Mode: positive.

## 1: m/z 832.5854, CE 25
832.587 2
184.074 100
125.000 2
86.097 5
Ion C48H83NO8P+, likely [M+H]+ of C48H82NO8P; structure open. (p = 0.99). Retention 485 s.
Peak formulas, by exact mass: m/z 832.587 C48H83NO8P+ precursor; m/z 184.074 C5H15NO4P+; m/z 86.097 C5H12N+

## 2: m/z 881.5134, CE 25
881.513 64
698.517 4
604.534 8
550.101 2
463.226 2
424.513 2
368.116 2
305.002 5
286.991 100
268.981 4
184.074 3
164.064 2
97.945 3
No annotation. Retention 486 s.

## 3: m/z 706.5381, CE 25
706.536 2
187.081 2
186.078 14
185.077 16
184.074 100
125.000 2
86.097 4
Ion C38H77NO8P+, likely [M+H]+ of C38H76NO8P; structure open. Class: Glycerophospholipids. (p = 0.97). Retention 487 s.
Peak formulas, by exact mass: m/z 706.536 C38H77NO8P+ precursor; m/z 184.074 C5H15NO4P+; m/z 86.097 C5H12N+

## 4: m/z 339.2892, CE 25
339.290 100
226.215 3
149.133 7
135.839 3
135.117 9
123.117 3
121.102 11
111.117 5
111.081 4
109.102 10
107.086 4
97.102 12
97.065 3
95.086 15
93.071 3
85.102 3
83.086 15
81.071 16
The ion is C21H39O3+. Class: Glycerolipids. May be an in-source fragment. (p = 1.00). Retention 487 s.
Peak formulas, by exact mass: m/z 339.290 C21H39O3+ precursor; m/z 149.133 C11H17+; m/z 135.117 C10H15+; m/z 123.117 C9H15+; m/z 121.102 C9H13+; m/z 111.117 C8H15+; m/z 111.081 C7H11O+; m/z 109.102 C8H13+; m/z 107.086 C8H11+; m/z 97.102 C7H13+; m/z 97.065 C6H9O+; m/z 95.086 C7H11+; m/z 93.071 C7H9+; m/z 85.102 C6H13+; m/z 83.086 C6H11+; m/z 81.071 C6H9+

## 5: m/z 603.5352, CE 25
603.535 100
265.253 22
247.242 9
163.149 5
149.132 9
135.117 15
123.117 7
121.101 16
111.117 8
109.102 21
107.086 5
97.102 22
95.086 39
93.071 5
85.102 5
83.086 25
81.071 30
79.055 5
The ion is C39H71O4+. Class: Glycerolipids. (p = 1.00). Retention 487 s.
Peak formulas, by exact mass: m/z 603.535 C39H71O4+ precursor; m/z 163.149 C12H19+; m/z 149.132 C11H17+; m/z 135.117 C10H15+; m/z 123.117 C9H15+; m/z 121.101 C9H13+; m/z 111.117 C8H15+; m/z 109.102 C8H13+; m/z 107.086 C8H11+; m/z 97.102 C7H13+; m/z 95.086 C7H11+; m/z 93.071 C7H9+; m/z 85.102 C6H13+; m/z 83.086 C6H11+; m/z 81.071 C6H9+; m/z 79.055 C6H7+

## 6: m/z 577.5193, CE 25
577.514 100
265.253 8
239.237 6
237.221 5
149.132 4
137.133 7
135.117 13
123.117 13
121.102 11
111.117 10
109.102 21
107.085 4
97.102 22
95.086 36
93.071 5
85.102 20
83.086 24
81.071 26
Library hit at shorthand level: DG 34:1 | C37H70O5 | [M+H-H2O]+. Class: diacylglycerol. Retention 491 s.
Peak formulas, by exact mass: m/z 137.133 C10H17+; m/z 135.117 C10H15+; m/z 123.117 C9H15+; m/z 121.102 C9H13+; m/z 111.117 C8H15+; m/z 109.102 C8H13+; m/z 107.085 C8H11+; m/z 97.102 C7H13+; m/z 95.086 C7H11+; m/z 93.071 C7H9+; m/z 85.102 C6H13+; m/z 83.086 C6H11+; m/z 81.071 C6H9+

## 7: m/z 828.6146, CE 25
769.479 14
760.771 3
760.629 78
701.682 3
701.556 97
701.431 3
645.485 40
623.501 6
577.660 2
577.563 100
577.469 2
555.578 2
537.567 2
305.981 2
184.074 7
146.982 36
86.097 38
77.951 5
Unknown. Retention 495 s.

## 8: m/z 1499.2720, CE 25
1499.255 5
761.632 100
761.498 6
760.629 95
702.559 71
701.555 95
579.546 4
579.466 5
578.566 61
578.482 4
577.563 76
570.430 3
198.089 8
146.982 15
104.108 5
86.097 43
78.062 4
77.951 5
Unknown. Retention 496 s.

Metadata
Source: Homo sapiens
MS platform: Thermo Q Exactive Orbitrap
Run details: a blank or control run
Sample metadata: genotype: control shRNA (shNC); material: renal cancer cells; strain: RCC4; extract: methanol-chloroform lipid extraction; medium: DMEM with 10% fetal bovine serum; method: positive ion mode
Data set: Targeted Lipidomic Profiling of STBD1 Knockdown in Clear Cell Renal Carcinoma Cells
